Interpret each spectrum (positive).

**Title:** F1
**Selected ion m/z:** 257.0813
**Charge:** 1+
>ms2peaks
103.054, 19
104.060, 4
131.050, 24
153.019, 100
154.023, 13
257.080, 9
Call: C15H12O4, seen as [M+H]+. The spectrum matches Pinocembrin, O=C1CC(c2ccccc2)Oc2cc(O)cc(O)c21 (MSI level 2). Retention 2.8 min.
Peak assignments: 257.080 = precursor; 153.019 = C7H5O4+; 131.050 = C9H7O+; 103.054 = C8H7+

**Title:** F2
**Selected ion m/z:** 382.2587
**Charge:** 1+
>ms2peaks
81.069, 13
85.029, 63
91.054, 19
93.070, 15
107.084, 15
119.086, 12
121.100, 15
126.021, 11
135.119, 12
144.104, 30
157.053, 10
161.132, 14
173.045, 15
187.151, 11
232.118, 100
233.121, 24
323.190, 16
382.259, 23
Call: Lipid: CAR 14:3;O (C21H35NO5, [M+H]+). Retention 2.5 min.
Peak assignments: 382.259 = precursor; 232.118 = C10H18NO5+; 173.045 = C7H9O5+; 161.132 = C12H17+; 144.104 = C7H14NO2+; 119.086 = C9H11+; 93.070 = C7H9+; 91.054 = C7H7+; 85.029 = C4H5O2+; 81.069 = C6H9+

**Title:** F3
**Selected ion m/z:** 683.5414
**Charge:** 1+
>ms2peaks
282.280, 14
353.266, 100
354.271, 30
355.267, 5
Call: The ion is C38H76NaO8+. Estimated probability 0.92. Retention 5.3 min.

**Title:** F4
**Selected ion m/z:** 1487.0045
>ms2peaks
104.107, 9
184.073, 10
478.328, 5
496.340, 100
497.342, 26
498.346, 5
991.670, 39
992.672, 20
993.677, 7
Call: Not annotated. Retention 3.7 min.

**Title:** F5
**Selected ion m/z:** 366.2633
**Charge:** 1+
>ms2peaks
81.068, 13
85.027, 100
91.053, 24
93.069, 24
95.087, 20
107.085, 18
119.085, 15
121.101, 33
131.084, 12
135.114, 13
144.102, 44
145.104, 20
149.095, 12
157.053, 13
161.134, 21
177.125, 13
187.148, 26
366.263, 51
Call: The ion is C21H36NO4+. Estimated probability 0.99. Retention 2.7 min.
Peak assignments: 366.263 = precursor; 187.148 = C14H19+; 161.134 = C12H17+; 144.102 = C7H14NO2+; 121.101 = C9H13+; 119.085 = C9H11+; 107.085 = C8H11+; 93.069 = C7H9+; 85.027 = C4H5O2+

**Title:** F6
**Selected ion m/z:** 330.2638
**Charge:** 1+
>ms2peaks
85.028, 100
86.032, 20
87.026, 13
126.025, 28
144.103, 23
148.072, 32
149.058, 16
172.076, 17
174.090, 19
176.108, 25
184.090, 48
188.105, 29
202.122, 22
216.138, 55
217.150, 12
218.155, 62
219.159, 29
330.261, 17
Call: Level 3: CAR 11:0 | C18H35NO4 | [M+H]+. Retention 2.7 min.
Peak assignments: 330.261 = precursor; 176.108 = C11H14NO+; 144.103 = C7H14NO2+; 85.028 = C4H5O2+

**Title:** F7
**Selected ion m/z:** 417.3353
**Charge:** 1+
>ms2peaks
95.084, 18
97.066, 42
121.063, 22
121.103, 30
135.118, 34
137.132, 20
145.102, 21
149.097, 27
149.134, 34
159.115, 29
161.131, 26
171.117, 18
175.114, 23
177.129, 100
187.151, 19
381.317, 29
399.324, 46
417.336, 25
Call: The ion is C27H45O3+. Estimated probability 0.99. Retention 4.0 min.
Possible structures for C27H44O3 [M+H]+ (probability): 7alpha,26-dihydroxycholest-4-en-3-one, CC(CO)CCCC(C)C1CCC2C3C(O)CC4=CC(=O)CCC4(C)C3CCC12C 43%; 7alpha,24-dihydroxycholest-4-en-3-one, CC(C)C(O)CCC(C)C1CCC2C3C(O)CC4=CC(=O)CCC4(C)C3CCC12C 14%; 7-keto-25-hydroxycholesterol, CC(CCCC(C)(C)O)C1CCC2C3C(=O)C=C4CC(O)CCC4(C)C3CCC12C 12%; CC(C)CCCC(C)(O)C1CCC2C3CC(=O)C4CC(=O)CCC4(C)C3CCC21C 4%; something else 27%
Peak assignments: 417.336 = precursor; 399.324 = C27H43O2+; 381.317 = C27H41O+; 177.129 = C12H17O+; 171.117 = C13H15+; 149.134 = C11H17+; 149.097 = C10H13O+; 145.102 = C11H13+; 137.132 = C10H17+; 135.118 = C10H15+; 97.066 = C6H9O+

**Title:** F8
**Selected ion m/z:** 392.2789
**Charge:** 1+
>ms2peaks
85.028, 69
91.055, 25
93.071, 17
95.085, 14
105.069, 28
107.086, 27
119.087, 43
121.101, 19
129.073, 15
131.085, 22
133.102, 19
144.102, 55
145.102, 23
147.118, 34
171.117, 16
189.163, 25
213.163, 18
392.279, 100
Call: The ion is C23H38NO4+. Estimated probability 0.96. Retention 2.8 min.
Peak assignments: 392.279 = precursor; 213.163 = C16H21+; 189.163 = C14H21+; 171.117 = C13H15+; 147.118 = C11H15+; 145.102 = C11H13+; 144.102 = C7H14NO2+; 133.102 = C10H13+; 131.085 = C10H11+; 121.101 = C9H13+; 119.087 = C9H11+; 107.086 = C8H11+; 105.069 = C8H9+; 95.085 = C7H11+; 93.071 = C7H9+; 91.055 = C7H7+; 85.028 = C4H5O2+

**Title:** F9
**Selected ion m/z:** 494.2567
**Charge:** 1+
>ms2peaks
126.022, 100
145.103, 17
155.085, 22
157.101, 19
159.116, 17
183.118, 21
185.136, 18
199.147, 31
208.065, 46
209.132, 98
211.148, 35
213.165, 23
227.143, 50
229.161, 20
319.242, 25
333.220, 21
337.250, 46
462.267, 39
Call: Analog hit: Taurocholic acid | CC(CCC(=O)NCCS(=O)(=O)O)C1CCC2C3C(O)CC4CC(O)CCC4(C)C3CC(O)C12C | [M+H-2H2O]+ | delta +13.9793 | +O -H2. That gives C26H40NO6S+. The link is tentative. Retention 2.2 min.
Peak assignments: 337.250 = C24H33O+; 333.220 = C24H29O+; 319.242 = C24H31+; 227.143 = C16H19O+; 213.165 = C16H21+; 211.148 = C16H19+; 209.132 = C16H17+; 208.065 = C7H14NO4S+; 199.147 = C15H19+; 185.136 = C11H21S+; 183.118 = C14H15+; 159.116 = C12H15+; 157.101 = C12H13+; 126.022 = C2H8NO3S+

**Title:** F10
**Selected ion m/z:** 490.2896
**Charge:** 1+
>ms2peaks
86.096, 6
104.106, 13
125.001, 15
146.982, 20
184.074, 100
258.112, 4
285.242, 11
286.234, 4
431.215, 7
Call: The ion is C22H46NNaO7P+. Estimated probability 0.98. Retention 3.0 min.
Peak assignments: 431.215 = C19H37NaO7P+; 285.242 = C17H33O3+; 146.982 = C2H5NaO4P+; 104.106 = C5H14NO+; 86.096 = C5H12N+

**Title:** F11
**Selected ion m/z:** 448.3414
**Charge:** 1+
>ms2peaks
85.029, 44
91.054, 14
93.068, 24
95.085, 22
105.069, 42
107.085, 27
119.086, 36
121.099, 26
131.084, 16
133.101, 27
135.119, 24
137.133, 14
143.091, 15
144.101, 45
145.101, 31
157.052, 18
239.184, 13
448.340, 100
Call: The ion is C27H46NO4+. Estimated probability 0.96. Retention 3.7 min.
Peak assignments: 448.340 = precursor; 145.101 = C11H13+; 144.101 = C7H14NO2+; 137.133 = C10H17+; 133.101 = C10H13+; 119.086 = C9H11+; 107.085 = C8H11+; 105.069 = C8H9+; 95.085 = C7H11+; 91.054 = C7H7+; 85.029 = C4H5O2+

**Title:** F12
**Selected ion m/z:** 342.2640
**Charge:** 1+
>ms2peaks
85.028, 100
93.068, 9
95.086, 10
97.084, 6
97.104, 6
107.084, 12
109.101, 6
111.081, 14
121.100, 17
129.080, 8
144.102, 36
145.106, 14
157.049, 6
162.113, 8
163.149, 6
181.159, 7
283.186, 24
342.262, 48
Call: The ion is C19H36NO4+. Estimated probability 1.00. Retention 2.7 min.
Peak assignments: 342.262 = precursor; 181.159 = C12H21O+; 163.149 = C12H19+; 162.113 = C7H16NO3+; 157.049 = C7H9O4+; 144.102 = C7H14NO2+; 121.100 = C9H13+; 111.081 = C7H11O+; 109.101 = C8H13+; 95.086 = C7H11+; 85.028 = C4H5O2+

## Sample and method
Species: Mus musculus
MS platform: impact
Study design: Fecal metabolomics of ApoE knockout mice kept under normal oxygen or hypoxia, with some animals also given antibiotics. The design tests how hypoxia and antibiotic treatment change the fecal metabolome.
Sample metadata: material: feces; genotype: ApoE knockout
Data set: ApoE-Knockout Mice Hypoxia Antibiotics
